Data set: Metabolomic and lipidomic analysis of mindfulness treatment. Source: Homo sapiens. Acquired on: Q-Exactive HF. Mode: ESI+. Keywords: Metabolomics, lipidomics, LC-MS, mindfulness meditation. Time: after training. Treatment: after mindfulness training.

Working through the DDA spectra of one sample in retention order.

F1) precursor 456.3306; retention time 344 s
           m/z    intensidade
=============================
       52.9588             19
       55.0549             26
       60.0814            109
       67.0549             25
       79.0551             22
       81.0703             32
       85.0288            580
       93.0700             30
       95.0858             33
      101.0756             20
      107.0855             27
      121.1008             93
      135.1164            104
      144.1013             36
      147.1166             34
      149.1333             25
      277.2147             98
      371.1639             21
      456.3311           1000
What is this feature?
[M+H]+ of CAR 18:2;O2, C25H45NO6 (rule-based lipid annotation).
Annotated peaks: 55.0549 C4H7+ | 60.0814 C3H10N+ | 67.0549 C5H7+ | 81.0703 C6H9+ | 85.0288 C4H5O2+ | 93.0700 C7H9+ | 95.0858 C7H11+ | 107.0855 C8H11+ | 121.1008 C9H13+ | 135.1164 C10H15+ | 144.1013 C7H14NO2+ | 147.1166 C11H15+ | 149.1333 C11H17+ | 456.3311 precursor

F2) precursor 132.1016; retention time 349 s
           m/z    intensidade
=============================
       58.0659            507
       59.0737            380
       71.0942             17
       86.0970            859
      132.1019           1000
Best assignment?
The ion is C6H14NO2+. (p = 1.00).
Structure candidates for C6H13NO2 [M+H]+, most likely first: Alanine betaine, CC(C(=O)[O-])[N+](C)(C)C (27%) | not listed (73%)
Annotated peaks: 58.0659 C3H8N+ loss of C3H6O2 | 86.0970 C5H12N+ loss of CH2O2 | 132.1019 precursor

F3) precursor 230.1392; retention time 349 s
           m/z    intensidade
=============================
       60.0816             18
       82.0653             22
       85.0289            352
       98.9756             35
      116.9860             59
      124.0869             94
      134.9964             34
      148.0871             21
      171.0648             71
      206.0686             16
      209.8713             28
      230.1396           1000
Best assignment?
Lipid: CAR 4:1 (C11H19NO4, [M+H]+). The chain is known only by its carbons and double bonds.
Annotated peaks: 60.0816 C3H10N+ | 82.0653 C5H8N+ | 85.0289 C4H5O2+ | 171.0648 C8H11O4+ loss of C3H9N | 230.1396 precursor

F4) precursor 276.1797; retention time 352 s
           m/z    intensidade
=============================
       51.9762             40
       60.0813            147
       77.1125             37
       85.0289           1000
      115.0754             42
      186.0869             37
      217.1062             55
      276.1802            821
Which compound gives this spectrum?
Fragments are those of a acylcarnitine. Mass fits CAR 6:0;O, C13H25NO5, as [M+H]+.
Annotated peaks: 60.0813 C3H10N+ | 85.0289 C4H5O2+ | 115.0754 C6H11O2+ | 276.1802 precursor

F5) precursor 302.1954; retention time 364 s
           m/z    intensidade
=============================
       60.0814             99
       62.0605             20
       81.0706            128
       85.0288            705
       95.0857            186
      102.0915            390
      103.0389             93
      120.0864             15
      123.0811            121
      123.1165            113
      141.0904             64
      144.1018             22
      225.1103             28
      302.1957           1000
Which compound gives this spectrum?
[M+H]+ of CAR 8:1;O, C15H27NO5 (rule-based lipid annotation). Only the carbons, unsaturation and extra oxygens of the chain are known.
Annotated peaks: 60.0814 C3H10N+ | 81.0706 C6H9+ | 85.0288 C4H5O2+ | 95.0857 C7H11+ | 102.0915 C5H12NO+ | 103.0389 C4H7O3+ | 123.0811 C8H11O+ | 123.1165 C9H15+ | 141.0904 C8H13O2+ | 302.1957 precursor

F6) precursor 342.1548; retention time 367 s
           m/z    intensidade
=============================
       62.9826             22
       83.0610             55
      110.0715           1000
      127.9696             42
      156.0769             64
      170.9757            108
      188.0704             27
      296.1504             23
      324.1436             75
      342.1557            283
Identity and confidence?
Level 2: His Trp from METLIN | C17H19N5O3 | [M+H]+ | NC(Cc1c[nH]cn1)C(=O)NC(Cc1c[nH]c2ccccc12)C(=O)O.
Annotated peaks: 83.0610 C4H7N2+ from *Cc1c[nH]cn1 | 110.0715 C5H8N3+ histidine immonium | 156.0769 C6H10N3O2+ | 188.0704 C11H10NO2+ from *C(Cc1c[nH]c2ccccc12)C(=O)O | 296.1504 C16H18N5O+ loss of CH2O2 | 342.1557 precursor

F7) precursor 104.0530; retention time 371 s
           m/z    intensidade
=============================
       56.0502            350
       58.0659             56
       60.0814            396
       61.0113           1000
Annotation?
The ion is C4H10NS+. May be an in-source fragment. (p = 1.00).
Annotated peaks: 56.0502 C3H6N+ loss of CH4S | 58.0659 C3H8N+ loss of CH2S | 60.0814 C3H10N+ loss of CS | 61.0113 C2H5S+ loss of C2H5N

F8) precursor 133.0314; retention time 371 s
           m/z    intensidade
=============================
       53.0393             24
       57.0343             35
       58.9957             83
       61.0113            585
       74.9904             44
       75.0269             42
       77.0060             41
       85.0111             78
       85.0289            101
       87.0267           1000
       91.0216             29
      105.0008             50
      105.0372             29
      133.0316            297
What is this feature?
C5H9O2S+; most likely C5H8O2S as [M+H]+. No structure assigned. (p = 0.93).
Structure candidates for C5H8O2S [M+H]+, most likely first: 3-methylsulfanyloxolan-2-one, CSC1CCOC1=O (42%) | not listed (58%)
Annotated peaks: 58.9957 C2H3S+ loss of C3H6O2 | 61.0113 C2H5S+ loss of C3H4O2 | 74.9904 C2H3OS+ loss of C3H6O | 75.0269 C3H7S+ loss of C2H2O2 | 77.0060 C2H5OS+ loss of C3H4O | 85.0111 C4H5S+ loss of CH4O2 | 85.0289 C4H5O2+ loss of CH4S | 87.0267 C4H7S+ loss of CH2O2 | 105.0008 C3H5O2S+ loss of C2H4 | 133.0316 precursor

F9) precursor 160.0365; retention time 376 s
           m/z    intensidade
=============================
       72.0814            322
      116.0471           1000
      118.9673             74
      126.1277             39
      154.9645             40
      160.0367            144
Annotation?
C7H7NNaO2+; most likely C7H7NO2 as [M+Na]+. No structure assigned. (p = 0.93).
Structure candidates for C7H7NO2 [M+Na]+, most likely first: 2-Pyridylacetic acid, O=C(O)Cc1ccccn1 (14%) | 6-methylpyridine-2-carboxylic acid, Cc1cccc(C(=O)O)n1 (3%) | not listed (83%)
Annotated peaks: 116.0471 C6H7NNa+ loss of CO2 | 160.0367 precursor

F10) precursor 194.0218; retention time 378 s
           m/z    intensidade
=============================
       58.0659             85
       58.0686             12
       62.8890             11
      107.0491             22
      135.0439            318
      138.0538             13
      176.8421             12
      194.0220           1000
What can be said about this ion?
No annotation.

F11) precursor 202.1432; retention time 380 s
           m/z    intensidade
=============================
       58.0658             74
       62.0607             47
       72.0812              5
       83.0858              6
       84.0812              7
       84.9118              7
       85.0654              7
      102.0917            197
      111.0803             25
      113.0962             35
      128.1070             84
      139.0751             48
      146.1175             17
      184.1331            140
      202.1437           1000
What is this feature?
The ion is C10H20NO3+. (p = 0.99).
Annotated peaks: 58.0658 C3H8N+ | 62.0607 C2H8NO+ | 102.0917 C5H12NO+ | 111.0803 C7H11O+ loss of C3H9NO2 | 113.0962 C7H13O+ loss of C3H7NO2 | 128.1070 C7H14NO+ loss of C3H6O2 | 139.0751 C8H11O2+ loss of C2H9NO | 146.1175 C7H16NO2+ loss of C3H4O | 184.1331 C10H18NO2+ loss of H2O | 202.1437 precursor

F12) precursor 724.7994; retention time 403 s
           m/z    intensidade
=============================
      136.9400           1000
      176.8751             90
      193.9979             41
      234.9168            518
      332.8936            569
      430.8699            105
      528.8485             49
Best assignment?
Unassigned.

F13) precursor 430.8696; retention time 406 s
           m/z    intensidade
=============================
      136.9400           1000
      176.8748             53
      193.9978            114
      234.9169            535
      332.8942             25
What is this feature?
Unassigned.

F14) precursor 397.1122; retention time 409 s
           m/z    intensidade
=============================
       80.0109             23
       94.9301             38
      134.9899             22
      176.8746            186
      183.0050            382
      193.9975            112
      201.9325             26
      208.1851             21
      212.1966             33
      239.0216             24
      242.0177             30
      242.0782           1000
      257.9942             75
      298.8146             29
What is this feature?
Unknown.

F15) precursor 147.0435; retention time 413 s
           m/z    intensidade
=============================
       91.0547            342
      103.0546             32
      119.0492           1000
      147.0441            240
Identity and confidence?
The ion is C9H7O2+. May be an in-source fragment. (p = 1.00).
Annotated peaks: 91.0547 C7H7+ loss of C2O2 | 119.0492 C8H7O+ loss of CO | 147.0441 precursor

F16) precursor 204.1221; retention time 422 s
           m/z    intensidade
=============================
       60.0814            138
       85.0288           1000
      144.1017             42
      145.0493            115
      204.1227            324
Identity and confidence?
The ion is C9H18NO4+. (p = 1.00).
Annotated peaks: 60.0814 C3H10N+ | 85.0288 C4H5O2+ | 144.1017 C7H14NO2+ loss of C2H4O2 | 145.0493 C6H9O4+ loss of C3H9N | 204.1227 precursor

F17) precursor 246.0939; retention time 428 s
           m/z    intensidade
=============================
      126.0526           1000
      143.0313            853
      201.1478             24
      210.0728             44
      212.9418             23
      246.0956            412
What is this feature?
C8H17NNaO6+; most likely C8H17NO6 as [M+Na]+. No structure assigned. Likely class: Organooxygen compounds. (p = 0.99).
Structure candidates for C8H17NO6 [M+Na]+, most likely first: O=CC(NCCO)C(O)C(O)C(O)CO (in silico) (20%) | 2-(2-aminoethoxy)-3,4,5,6-tetrahydroxyhexanal, NCCOC(C=O)C(O)C(O)C(O)CO (6%) | not listed (74%)
Annotated peaks: 126.0526 C4H9NNaO2+ | 143.0313 C4H8NaO4+ | 246.0956 precursor

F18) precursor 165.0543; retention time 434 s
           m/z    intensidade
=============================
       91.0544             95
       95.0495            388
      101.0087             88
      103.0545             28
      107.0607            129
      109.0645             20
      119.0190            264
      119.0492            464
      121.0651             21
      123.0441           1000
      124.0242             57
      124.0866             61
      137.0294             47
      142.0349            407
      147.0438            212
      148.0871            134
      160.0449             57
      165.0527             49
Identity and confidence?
The ion is C9H9O3+. (p = 1.00).
Annotated peaks: 91.0544 C7H7+ loss of C2H2O3 | 95.0495 C6H7O+ loss of C3H2O2 | 119.0492 C8H7O+ loss of CH2O2 | 123.0441 C7H7O2+ loss of C2H2O | 147.0438 C9H7O2+ loss of H2O

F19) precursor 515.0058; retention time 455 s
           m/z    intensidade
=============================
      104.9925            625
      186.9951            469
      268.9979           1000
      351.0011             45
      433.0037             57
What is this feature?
Not annotated.

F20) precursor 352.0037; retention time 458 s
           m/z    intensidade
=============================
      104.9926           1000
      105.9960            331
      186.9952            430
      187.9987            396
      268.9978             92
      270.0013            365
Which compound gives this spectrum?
Not annotated.
